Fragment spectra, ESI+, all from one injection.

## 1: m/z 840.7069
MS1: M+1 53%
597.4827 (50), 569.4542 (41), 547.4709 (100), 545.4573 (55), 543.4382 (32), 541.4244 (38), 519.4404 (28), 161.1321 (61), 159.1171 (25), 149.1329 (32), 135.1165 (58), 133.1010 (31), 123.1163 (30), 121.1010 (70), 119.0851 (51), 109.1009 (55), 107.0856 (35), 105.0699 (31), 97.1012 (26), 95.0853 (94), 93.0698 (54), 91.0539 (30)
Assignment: Lipid: TG 50:6 (C53H90O6, [M+NH4]+). Elutes at 1193 s. CE 30.
Peak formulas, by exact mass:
- 91.0539 = C7H7+
- 93.0698 = C7H9+
- 95.0853 = C7H11+
- 97.1012 = C7H13+
- 105.0699 = C8H9+
- 107.0856 = C8H11+
- 109.1009 = C8H13+
- 119.0851 = C9H11+
- 121.1010 = C9H13+
- 123.1163 = C9H15+
- 133.1010 = C10H13+
- 135.1165 = C10H15+
- 149.1329 = C11H17+
- 159.1171 = C12H15+
- 161.1321 = C12H17+
- 519.4404 = C33H59O4+
- 541.4244 = C35H57O4+
- 543.4382 = C35H59O4+
- 547.4709 = C35H63O4+
- 569.4542 = C37H61O4+

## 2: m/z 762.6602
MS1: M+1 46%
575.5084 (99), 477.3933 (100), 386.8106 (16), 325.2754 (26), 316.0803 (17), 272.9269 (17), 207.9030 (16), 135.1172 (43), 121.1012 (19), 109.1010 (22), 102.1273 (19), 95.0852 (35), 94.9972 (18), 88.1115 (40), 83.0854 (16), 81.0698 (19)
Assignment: Composition C47H88NO6+; not identified further. Class: Glycerolipids. Elutes at 1197 s. CE 30.
Peak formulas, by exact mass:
- 81.0698 = C6H9+
- 83.0854 = C6H11+
- 94.9972 = CH3O5+
- 95.0852 = C7H11+
- 109.1010 = C8H13+
- 121.1012 = C9H13+
- 135.1172 = C10H15+
- 325.2754 = C23H35N+•
- 477.3933 = C30H53O4+

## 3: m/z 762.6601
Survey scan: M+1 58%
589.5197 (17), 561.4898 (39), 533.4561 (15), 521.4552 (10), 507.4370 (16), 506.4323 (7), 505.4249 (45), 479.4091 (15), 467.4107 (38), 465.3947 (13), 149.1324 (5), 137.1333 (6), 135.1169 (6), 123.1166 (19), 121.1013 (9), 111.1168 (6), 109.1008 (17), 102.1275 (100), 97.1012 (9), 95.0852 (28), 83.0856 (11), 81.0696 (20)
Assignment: Composition C47H88NO6+; not identified further. Class: Glycerolipids. Elutes at 1191 s. CE 30.
Peak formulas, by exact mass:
- 81.0696 = C6H9+
- 83.0856 = C6H11+
- 95.0852 = C7H11+
- 97.1012 = C7H13+
- 109.1008 = C8H13+
- 111.1168 = C8H15+
- 121.1013 = C9H13+
- 123.1166 = C9H15+
- 135.1169 = C10H15+
- 149.1324 = C11H17+
- 479.4091 = C30H55O4+
- 505.4249 = C32H57O4+
- 521.4552 = C33H61O4+
- 533.4561 = C34H61O4+

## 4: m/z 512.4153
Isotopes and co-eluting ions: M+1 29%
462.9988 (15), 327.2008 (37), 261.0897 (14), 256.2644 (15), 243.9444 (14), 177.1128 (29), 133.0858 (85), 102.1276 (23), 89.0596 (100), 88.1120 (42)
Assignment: Composition C26H58NO8+; not identified further. Class: Organooxygen compounds. Elutes at 1197 s. CE 30.
Peak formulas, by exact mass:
- 89.0596 = C4H9O2+
- 133.0858 = C6H13O3+
- 177.1128 = C8H17O4+
- 327.2008 = C14H31O8+

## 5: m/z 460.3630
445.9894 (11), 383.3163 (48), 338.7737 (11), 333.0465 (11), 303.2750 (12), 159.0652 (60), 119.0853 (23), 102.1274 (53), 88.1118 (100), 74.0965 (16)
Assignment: Composition C25H50NO6+; not identified further. Elutes at 1197 s. CE 30.
Peak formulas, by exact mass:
- 119.0853 = C9H11+
- 159.0652 = C7H11O4+

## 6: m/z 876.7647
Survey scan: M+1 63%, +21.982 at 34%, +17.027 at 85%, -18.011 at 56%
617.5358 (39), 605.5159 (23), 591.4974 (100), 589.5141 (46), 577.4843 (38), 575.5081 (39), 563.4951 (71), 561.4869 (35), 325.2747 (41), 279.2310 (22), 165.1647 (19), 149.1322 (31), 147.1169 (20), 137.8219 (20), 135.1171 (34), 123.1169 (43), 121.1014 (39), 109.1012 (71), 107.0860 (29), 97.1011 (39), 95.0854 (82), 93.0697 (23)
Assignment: Composition C54H102NO7+; not identified further. Class: Glycerolipids. Elutes at 1191 s. CE 30.
Peak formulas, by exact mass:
- 93.0697 = C7H9+
- 95.0854 = C7H11+
- 97.1011 = C7H13+
- 107.0860 = C8H11+
- 109.1012 = C8H13+
- 121.1014 = C9H13+
- 123.1169 = C9H15+
- 135.1171 = C10H15+
- 147.1169 = C11H15+
- 149.1322 = C11H17+
- 279.2310 = C18H31O2+
- 561.4869 = C36H65O4+
- 591.4974 = C37H67O5+
- 617.5358 = C39H71NO4+•

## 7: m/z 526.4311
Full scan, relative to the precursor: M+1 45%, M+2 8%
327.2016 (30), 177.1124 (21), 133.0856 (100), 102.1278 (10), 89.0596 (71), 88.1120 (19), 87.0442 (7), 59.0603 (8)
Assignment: Ion C27H60NO8+, likely [M+NH4]+ of C27H56O8; structure open. Elutes at 1192 s. CE 30.
Candidates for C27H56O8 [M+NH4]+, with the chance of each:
- CCCCCCCCCCCCCOCCOCCOCCOCCOCCOCCOCCO (19%)
- CCCCCCCCCCCC(C)OCCOCCOCCOCCOCCOCCOCCO (in silico) (10%)
- not listed (71%)
Peak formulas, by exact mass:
- 87.0442 = C4H7O2+
- 327.2016 = C14H31O8+

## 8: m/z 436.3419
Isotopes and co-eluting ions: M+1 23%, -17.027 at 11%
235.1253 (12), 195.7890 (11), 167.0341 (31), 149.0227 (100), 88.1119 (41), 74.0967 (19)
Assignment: Composition C26H46NO4+; not identified further. Class: Benzene and substituted derivatives. Elutes at 1198 s. CE 30.
Peak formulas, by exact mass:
- 149.0227 = C8H5O3+
- 167.0341 = C8H7O4+

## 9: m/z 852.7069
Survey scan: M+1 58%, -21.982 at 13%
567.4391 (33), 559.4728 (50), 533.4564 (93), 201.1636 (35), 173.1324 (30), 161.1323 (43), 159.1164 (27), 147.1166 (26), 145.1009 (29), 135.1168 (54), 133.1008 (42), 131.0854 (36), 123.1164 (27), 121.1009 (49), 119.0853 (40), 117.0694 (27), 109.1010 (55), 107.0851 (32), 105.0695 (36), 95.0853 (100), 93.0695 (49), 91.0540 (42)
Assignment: Composition C54H94NO6+; not identified further. Class: Glycerolipids. Elutes at 1190 s. CE 30.
Peak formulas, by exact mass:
- 91.0540 = C7H7+
- 93.0695 = C7H9+
- 95.0853 = C7H11+
- 105.0695 = C8H9+
- 107.0851 = C8H11+
- 109.1010 = C8H13+
- 117.0694 = C9H9+
- 119.0853 = C9H11+
- 121.1009 = C9H13+
- 123.1164 = C9H15+
- 131.0854 = C10H11+
- 133.1008 = C10H13+
- 135.1168 = C10H15+
- 145.1009 = C11H13+
- 147.1166 = C11H15+
- 159.1164 = C12H15+
- 161.1323 = C12H17+
- 173.1324 = C13H17+
- 201.1636 = C15H21+
- 533.4564 = C34H61O4+
- 559.4728 = C39H61NO+•
- 567.4391 = C37H59O4+

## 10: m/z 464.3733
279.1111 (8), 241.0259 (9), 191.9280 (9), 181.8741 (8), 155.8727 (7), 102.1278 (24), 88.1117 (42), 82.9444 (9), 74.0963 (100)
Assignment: Composition C28H50NO4+; not identified further. Elutes at 1191 s. CE 30.
Peak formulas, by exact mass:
- 74.0963 = C4H12N+
- 88.1117 = C5H14N+
- 102.1278 = C6H16N+

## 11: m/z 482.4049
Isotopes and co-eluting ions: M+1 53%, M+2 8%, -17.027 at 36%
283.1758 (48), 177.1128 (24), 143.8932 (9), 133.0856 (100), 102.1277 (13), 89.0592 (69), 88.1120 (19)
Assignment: Ion C25H56NO7+, likely [M+NH4]+ of C25H52O7; structure open. Class: Organooxygen compounds. Elutes at 1195 s. CE 30.
Candidates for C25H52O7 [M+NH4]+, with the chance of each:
- CCCCCCCCCCCCCOCCOCCOCCOCCOCCOCCO (28%)
- CCCCCCCCCCCC(C)OCCOCCOCCOCCOCCOCCO (in silico) (6%)
- not listed (66%)

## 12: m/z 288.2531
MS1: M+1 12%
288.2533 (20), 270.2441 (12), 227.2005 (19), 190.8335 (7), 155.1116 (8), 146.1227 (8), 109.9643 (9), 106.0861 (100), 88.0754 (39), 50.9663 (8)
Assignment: [M+H]+ of C16H33NO3: Lauryl diethanolamide, CCCCCCCCCCCC(=O)N(CCO)CCO, or an isomer much like it. Elutes at 1193 s. CE 30.
Candidates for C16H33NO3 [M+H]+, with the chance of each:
- Lauryl diethanolamide, CCCCCCCCCCCC(=O)N(CCO)CCO (16%)
- not listed (84%)
Peak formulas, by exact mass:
- 88.0754 = C4H10NO+
- 106.0861 = C4H12NO2+
- 227.2005 = C14H27O2+ loss of C2H7NO
- 288.2533 = C16H34NO3+ precursor

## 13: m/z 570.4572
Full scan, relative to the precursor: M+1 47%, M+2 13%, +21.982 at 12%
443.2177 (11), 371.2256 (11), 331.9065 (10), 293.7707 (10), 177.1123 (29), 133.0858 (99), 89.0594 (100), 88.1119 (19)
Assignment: Ion C29H64NO9+, likely [M+NH4]+ of C29H60O9; structure open. Elutes at 1194 s. CE 30.
Candidates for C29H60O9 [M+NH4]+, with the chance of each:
- CCCCCCCCCCCC(C)OCCOCCOCCOCCOCCOCCOCCOCCO (26%)
- CCCCCCCCCCCCCOCCOCCOCCOCCOCCOCCOCCOCCO (14%)
- CCCCCCCCCCC(CC)OCCOCCOCCOCCOCCOCCOCCOCCO (in silico) (4%)
- CCCCCCC(CCCCCC)OCCOCCOCCOCCOCCOCCOCCOCCO (in silico) (3%)
- not listed (53%)
Peak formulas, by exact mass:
- 89.0594 = C4H9O2+
- 133.0858 = C6H13O3+
- 177.1123 = C8H17O4+

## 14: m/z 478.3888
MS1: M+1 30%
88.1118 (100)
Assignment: Composition C29H52NO4+; not identified further. Class: Steroids and steroid derivatives. Elutes at 1195 s. CE 30.
Peak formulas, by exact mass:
- 88.1118 = C5H14N+

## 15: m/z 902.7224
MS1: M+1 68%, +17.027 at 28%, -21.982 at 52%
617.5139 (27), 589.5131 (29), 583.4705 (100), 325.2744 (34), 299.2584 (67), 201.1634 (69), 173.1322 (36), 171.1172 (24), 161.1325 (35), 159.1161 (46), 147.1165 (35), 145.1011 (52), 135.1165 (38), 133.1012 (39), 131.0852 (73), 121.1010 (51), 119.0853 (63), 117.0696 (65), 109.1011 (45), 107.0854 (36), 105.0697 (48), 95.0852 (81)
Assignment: Composition C58H96NO6+; not identified further. Class: Glycerolipids. Elutes at 1193 s. CE 30.
Peak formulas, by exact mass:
- 95.0852 = C7H11+
- 105.0697 = C8H9+
- 107.0854 = C8H11+
- 109.1011 = C8H13+
- 117.0696 = C9H9+
- 119.0853 = C9H11+
- 121.1010 = C9H13+
- 131.0852 = C10H11+
- 133.1012 = C10H13+
- 135.1165 = C10H15+
- 145.1011 = C11H13+
- 147.1165 = C11H15+
- 159.1161 = C12H15+
- 161.1325 = C12H17+
- 171.1172 = C13H15+
- 173.1322 = C13H17+
- 201.1634 = C15H21+
- 299.2584 = C18H35O3+
- 583.4705 = C38H63O4+
- 617.5139 = C39H69O5+

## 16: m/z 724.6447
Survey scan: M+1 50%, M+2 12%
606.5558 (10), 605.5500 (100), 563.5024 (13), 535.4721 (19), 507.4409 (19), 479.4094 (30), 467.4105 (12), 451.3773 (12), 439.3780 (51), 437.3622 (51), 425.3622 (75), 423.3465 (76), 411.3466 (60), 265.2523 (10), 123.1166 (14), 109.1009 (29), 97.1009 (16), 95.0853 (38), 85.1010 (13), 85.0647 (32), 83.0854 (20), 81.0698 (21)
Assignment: Lipid: TG 41:1 (C44H82O6, [M+NH4]+). Elutes at 1190 s. CE 30.
Peak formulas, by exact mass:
- 81.0698 = C6H9+
- 83.0854 = C6H11+
- 85.0647 = C5H9O+
- 85.1010 = C6H13+
- 95.0853 = C7H11+
- 97.1009 = C7H13+
- 109.1009 = C8H13+
- 123.1166 = C9H15+
- 265.2523 = C18H33O+
- 411.3466 = C25H47O4+
- 423.3465 = C26H47O4+
- 425.3622 = C26H49O4+
- 437.3622 = C27H49O4+
- 439.3780 = C27H51O4+
- 451.3773 = C28H51O4+
- 479.4094 = C30H55O4+
- 507.4409 = C32H59O4+
- 535.4721 = C34H63O4+
- 563.5024 = C36H67O4+
- 605.5500 = C39H73O4+

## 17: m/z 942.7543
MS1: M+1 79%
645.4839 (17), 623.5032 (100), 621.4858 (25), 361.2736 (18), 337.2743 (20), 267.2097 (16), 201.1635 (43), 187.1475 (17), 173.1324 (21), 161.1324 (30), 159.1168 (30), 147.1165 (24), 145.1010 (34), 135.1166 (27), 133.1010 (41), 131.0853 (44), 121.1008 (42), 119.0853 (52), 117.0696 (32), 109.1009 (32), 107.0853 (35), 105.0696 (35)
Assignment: Lipid: TG 58:11 (C61H96O6, [M+NH4]+). Elutes at 1195 s. CE 30.
Peak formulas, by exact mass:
- 105.0696 = C8H9+
- 107.0853 = C8H11+
- 109.1009 = C8H13+
- 117.0696 = C9H9+
- 119.0853 = C9H11+
- 121.1008 = C9H13+
- 131.0853 = C10H11+
- 133.1010 = C10H13+
- 135.1166 = C10H15+
- 145.1010 = C11H13+
- 147.1165 = C11H15+
- 159.1168 = C12H15+
- 161.1324 = C12H17+
- 173.1324 = C13H17+
- 187.1475 = C14H19+
- 201.1635 = C15H21+
- 267.2097 = C20H27+
- 361.2736 = C23H37O3+
- 621.4858 = C41H65O4+
- 623.5032 = C41H67O4+

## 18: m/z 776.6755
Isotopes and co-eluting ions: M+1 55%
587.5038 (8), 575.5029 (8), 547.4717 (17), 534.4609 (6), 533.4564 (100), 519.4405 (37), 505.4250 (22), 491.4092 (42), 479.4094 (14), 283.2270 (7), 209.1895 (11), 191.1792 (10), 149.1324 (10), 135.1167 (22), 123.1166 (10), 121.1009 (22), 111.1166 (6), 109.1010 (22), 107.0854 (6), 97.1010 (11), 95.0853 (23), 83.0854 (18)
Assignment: Level 3: TG 45:3 | C48H86O6 | [M+NH4]+. Elutes at 1195 s. CE 30.
Peak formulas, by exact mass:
- 83.0854 = C6H11+
- 95.0853 = C7H11+
- 97.1010 = C7H13+
- 107.0854 = C8H11+
- 109.1010 = C8H13+
- 111.1166 = C8H15+
- 121.1009 = C9H13+
- 123.1166 = C9H15+
- 135.1167 = C10H15+
- 149.1324 = C11H17+
- 191.1792 = C14H23+
- 209.1895 = C14H25O+
- 283.2270 = C17H31O3+
- 479.4094 = C30H55O4+
- 491.4092 = C31H55O4+
- 505.4250 = C32H57O4+
- 519.4405 = C33H59O4+
- 533.4564 = C34H61O4+
- 547.4717 = C35H63O4+
- 575.5029 = C37H67O4+
- 587.5038 = C38H67O4+

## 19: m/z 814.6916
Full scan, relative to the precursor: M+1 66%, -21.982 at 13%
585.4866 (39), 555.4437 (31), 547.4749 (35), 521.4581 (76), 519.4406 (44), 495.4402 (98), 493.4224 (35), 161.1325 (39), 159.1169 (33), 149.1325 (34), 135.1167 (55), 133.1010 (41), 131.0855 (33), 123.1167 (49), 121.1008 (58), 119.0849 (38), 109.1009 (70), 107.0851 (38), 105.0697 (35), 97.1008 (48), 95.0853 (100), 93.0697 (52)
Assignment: Composition C51H92NO6+; not identified further. Class: Glycerolipids. Elutes at 1190 s. CE 30.
Peak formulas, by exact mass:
- 93.0697 = C7H9+
- 95.0853 = C7H11+
- 97.1008 = C7H13+
- 105.0697 = C8H9+
- 107.0851 = C8H11+
- 109.1009 = C8H13+
- 119.0849 = C9H11+
- 121.1008 = C9H13+
- 123.1167 = C9H15+
- 131.0855 = C10H11+
- 133.1010 = C10H13+
- 135.1167 = C10H15+
- 149.1325 = C11H17+
- 159.1169 = C12H15+
- 161.1325 = C12H17+
- 495.4402 = C31H59O4+
- 519.4406 = C33H59O4+
- 521.4581 = C36H59NO+•
- 585.4866 = C38H65O4+

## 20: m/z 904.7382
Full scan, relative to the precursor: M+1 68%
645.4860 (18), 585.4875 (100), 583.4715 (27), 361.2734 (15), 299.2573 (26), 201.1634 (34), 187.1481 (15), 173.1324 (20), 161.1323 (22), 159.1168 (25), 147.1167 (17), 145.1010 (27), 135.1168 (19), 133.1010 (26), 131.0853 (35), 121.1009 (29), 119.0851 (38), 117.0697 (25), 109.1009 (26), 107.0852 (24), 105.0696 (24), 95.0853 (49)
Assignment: Lipid: TG 55:9 (C58H94O6, [M+NH4]+). Elutes at 1199 s. CE 30.
Peak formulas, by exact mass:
- 95.0853 = C7H11+
- 105.0696 = C8H9+
- 107.0852 = C8H11+
- 109.1009 = C8H13+
- 117.0697 = C9H9+
- 119.0851 = C9H11+
- 121.1009 = C9H13+
- 131.0853 = C10H11+
- 133.1010 = C10H13+
- 135.1168 = C10H15+
- 145.1010 = C11H13+
- 147.1167 = C11H15+
- 159.1168 = C12H15+
- 161.1323 = C12H17+
- 173.1324 = C13H17+
- 187.1481 = C14H19+
- 201.1634 = C15H21+
- 299.2573 = C18H35O3+
- 361.2734 = C23H37O3+
- 583.4715 = C38H63O4+
- 585.4875 = C38H65O4+
- 645.4860 = C43H65O4+

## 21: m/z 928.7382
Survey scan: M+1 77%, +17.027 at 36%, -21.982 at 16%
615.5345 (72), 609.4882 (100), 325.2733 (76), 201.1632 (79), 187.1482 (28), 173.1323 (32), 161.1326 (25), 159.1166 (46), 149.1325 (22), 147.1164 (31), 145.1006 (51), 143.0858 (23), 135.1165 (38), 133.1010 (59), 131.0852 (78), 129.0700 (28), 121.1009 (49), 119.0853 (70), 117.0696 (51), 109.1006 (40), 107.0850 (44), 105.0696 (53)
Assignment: [M+NH4]+ of TG 57:11, C60H94O6 (rule-based lipid annotation). Only the total of carbons and double bonds is known. Elutes at 1190 s. CE 30.
Peak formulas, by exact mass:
- 105.0696 = C8H9+
- 107.0850 = C8H11+
- 109.1006 = C8H13+
- 117.0696 = C9H9+
- 119.0853 = C9H11+
- 121.1009 = C9H13+
- 129.0700 = C10H9+
- 131.0852 = C10H11+
- 133.1010 = C10H13+
- 135.1165 = C10H15+
- 143.0858 = C11H11+
- 145.1006 = C11H13+
- 147.1164 = C11H15+
- 149.1325 = C11H17+
- 159.1166 = C12H15+
- 161.1326 = C12H17+
- 173.1323 = C13H17+
- 187.1482 = C14H19+
- 201.1632 = C15H21+
- 325.2733 = C20H37O3+
- 609.4882 = C40H65O4+
- 615.5345 = C40H71O4+

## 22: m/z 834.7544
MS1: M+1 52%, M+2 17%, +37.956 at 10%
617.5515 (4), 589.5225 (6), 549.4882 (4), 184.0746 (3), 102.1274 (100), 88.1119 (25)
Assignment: Composition C52H100NO6+; not identified further. Elutes at 1192 s. CE 30.
Peak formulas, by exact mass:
- 549.4882 = C35H65O4+

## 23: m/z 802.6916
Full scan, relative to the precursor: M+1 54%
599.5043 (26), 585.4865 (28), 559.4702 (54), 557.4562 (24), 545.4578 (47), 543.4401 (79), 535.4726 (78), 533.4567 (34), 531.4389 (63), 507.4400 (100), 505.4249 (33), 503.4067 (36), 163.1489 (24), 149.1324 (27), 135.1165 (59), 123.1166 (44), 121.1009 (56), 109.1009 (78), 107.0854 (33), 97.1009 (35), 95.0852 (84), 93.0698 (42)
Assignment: triacylglycerol; TG 47:4; C50H88O6; [M+NH4]+. Elutes at 1195 s. CE 30.
Peak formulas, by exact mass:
- 93.0698 = C7H9+
- 95.0852 = C7H11+
- 97.1009 = C7H13+
- 107.0854 = C8H11+
- 109.1009 = C8H13+
- 121.1009 = C9H13+
- 123.1166 = C9H15+
- 135.1165 = C10H15+
- 149.1324 = C11H17+
- 505.4249 = C32H57O4+
- 507.4400 = C32H59O4+
- 531.4389 = C34H59O4+
- 533.4567 = C34H61O4+
- 543.4401 = C35H59O4+
- 557.4562 = C36H61O4+
- 559.4702 = C36H63O4+
- 585.4865 = C38H65O4+

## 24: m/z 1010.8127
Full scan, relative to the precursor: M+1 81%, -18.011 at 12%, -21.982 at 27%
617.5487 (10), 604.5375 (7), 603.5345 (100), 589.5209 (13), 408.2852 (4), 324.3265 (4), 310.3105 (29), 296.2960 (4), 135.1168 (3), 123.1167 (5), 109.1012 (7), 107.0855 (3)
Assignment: Ion C59H113NO9P+, likely [M+H]+ of C59H112NO9P; structure open. Class: Glycerophospholipids. Elutes at 1194 s. CE 30.
Candidates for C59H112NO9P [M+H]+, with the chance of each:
- CCCCCCCCC=CCCCCCCCC(=O)OCC(COP(=O)(O)OCCNC(=O)CCCCCCCCCCCCCCCCC)OC(=O)CCCCCCCC=CCCCCCCCC (44%)
- not listed (56%)
Peak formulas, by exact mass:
- 109.1012 = C8H13+
- 123.1167 = C9H15+
- 310.3105 = C20H40NO+
- 603.5345 = C39H71O4+
- 617.5487 = C40H73O4+

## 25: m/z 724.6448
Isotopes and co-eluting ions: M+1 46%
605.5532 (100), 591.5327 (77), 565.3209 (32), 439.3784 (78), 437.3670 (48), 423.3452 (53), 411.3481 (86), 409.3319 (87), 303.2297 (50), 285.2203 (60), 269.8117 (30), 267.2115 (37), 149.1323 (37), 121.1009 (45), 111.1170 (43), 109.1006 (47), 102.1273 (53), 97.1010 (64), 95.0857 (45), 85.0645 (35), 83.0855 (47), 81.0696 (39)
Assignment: Composition C44H86NO6+; not identified further. Class: Glycerolipids. Elutes at 1197 s. CE 30.
Peak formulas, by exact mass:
- 81.0696 = C6H9+
- 83.0855 = C6H11+
- 85.0645 = C5H9O+
- 95.0857 = C7H11+
- 97.1010 = C7H13+
- 109.1006 = C8H13+
- 111.1170 = C8H15+
- 121.1009 = C9H13+
- 149.1323 = C11H17+
- 285.2203 = C20H29O+
- 423.3452 = C26H47O4+
- 439.3784 = C27H51O4+
- 591.5327 = C38H71O4+
- 605.5532 = C42H71NO+•

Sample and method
Species: Caenorhabditis elegans
Mass spectrometer: Thermo Orbitrap ID-X Tribrid
Sample metadata: material: whole worms (day 1 adults); genotype: wild type; time: day 1 adult; medium: NGM plates with OP50, 51 mM NaCl; method: positive mode lipidomics, C18; sample source: C.Elegans tissue
Study: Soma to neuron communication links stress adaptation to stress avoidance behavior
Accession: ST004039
